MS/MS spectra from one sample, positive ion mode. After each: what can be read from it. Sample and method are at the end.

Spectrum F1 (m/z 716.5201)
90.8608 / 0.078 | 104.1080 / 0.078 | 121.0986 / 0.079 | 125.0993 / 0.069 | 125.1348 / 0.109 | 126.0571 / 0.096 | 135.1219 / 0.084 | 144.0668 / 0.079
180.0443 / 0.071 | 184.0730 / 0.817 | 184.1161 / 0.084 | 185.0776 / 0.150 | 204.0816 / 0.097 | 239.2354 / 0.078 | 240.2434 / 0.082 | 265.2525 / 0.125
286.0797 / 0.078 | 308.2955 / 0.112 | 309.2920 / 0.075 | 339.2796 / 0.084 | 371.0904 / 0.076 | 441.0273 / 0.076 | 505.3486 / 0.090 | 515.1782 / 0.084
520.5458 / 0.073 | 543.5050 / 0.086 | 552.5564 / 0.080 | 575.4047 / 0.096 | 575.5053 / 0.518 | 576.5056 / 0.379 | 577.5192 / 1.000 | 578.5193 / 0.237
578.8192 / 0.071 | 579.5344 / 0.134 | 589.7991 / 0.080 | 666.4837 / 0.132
Ion formula C39H75NO8P+; adduct and structure open. Class: Glycerophospholipids. Confidence 0.98. It comes off at 13.3 min.
Peak assignments: 239.2354: C16H31O+; 265.2525: C18H33O+; 308.2955: C20H38NO+; 520.5458: C35H70NO+; 575.4047: C31H60O7P+; 575.5053: C37H67O4+; 576.5056: C33H71NO4P+; 577.5192: C37H69O4+; 579.5344: C37H71O4+; 666.4837: C38H69NO6P+ loss of CH6O2

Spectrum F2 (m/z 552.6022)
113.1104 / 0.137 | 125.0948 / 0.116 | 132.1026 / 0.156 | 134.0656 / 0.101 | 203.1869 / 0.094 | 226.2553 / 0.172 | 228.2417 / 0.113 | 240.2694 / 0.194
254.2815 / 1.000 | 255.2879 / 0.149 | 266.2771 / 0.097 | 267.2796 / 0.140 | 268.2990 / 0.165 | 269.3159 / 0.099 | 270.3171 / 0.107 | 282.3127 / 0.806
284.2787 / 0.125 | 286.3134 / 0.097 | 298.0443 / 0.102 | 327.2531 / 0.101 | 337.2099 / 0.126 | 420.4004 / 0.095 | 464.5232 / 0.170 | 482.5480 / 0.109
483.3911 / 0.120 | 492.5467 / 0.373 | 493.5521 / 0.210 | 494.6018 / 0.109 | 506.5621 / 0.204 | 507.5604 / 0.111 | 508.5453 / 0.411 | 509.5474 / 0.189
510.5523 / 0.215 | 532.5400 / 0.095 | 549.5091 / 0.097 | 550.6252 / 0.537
Unassigned. It comes off at 10.6 min.

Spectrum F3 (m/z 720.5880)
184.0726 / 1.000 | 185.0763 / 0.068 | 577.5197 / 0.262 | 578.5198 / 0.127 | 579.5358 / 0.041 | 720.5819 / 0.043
ether phosphatidylcholine; PC O-32:0; C40H82NO7P; [M+H]+. Only the total of carbons and double bonds is known. It comes off at 13.3 min.
Peak assignments: 577.5197: C37H69O4+; 579.5358: C37H71O4+

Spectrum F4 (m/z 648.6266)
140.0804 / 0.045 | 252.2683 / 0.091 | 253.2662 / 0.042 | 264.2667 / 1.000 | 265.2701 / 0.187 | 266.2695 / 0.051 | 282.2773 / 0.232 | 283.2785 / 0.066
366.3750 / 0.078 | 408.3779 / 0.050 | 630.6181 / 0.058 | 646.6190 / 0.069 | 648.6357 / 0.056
ceramide; Cer 18:1;O2/24:1; C42H81NO3; [M+H]+. Double-bond positions are not determined. It comes off at 10.4 min.
Peak assignments: 252.2683: C17H34N+; 264.2667: C18H34N+; 282.2773: C18H36NO+; 630.6181: C42H80NO2+ loss of H2O

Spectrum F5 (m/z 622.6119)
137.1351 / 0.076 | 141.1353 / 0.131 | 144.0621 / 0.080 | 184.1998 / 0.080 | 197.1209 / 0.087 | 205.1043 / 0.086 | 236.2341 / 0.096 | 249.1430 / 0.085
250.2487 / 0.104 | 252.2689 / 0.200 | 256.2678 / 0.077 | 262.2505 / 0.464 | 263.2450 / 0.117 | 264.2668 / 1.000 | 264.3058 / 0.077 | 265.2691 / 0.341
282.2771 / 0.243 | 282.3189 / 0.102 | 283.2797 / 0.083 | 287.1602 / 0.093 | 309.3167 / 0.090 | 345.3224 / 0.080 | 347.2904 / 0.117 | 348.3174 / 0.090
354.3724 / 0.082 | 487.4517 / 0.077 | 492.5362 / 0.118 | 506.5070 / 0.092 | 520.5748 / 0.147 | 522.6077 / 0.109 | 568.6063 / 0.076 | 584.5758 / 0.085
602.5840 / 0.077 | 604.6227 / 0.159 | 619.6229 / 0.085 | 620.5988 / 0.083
[M+H]+ of Cer 40:1;O2, C40H79NO3 (rule-based lipid annotation). It comes off at 11.3 min.
Peak assignments: 252.2689: C17H34N+; 262.2505: C18H32N+; 264.2668: C18H34N+; 282.2771: C18H36NO+; 354.3724: C23H48NO+

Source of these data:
MS platform: maXis
Sample metadata: run type: blank
Dataset: WinCF pH Experiment Dec 2015
Tags: Cystic Fibrosis
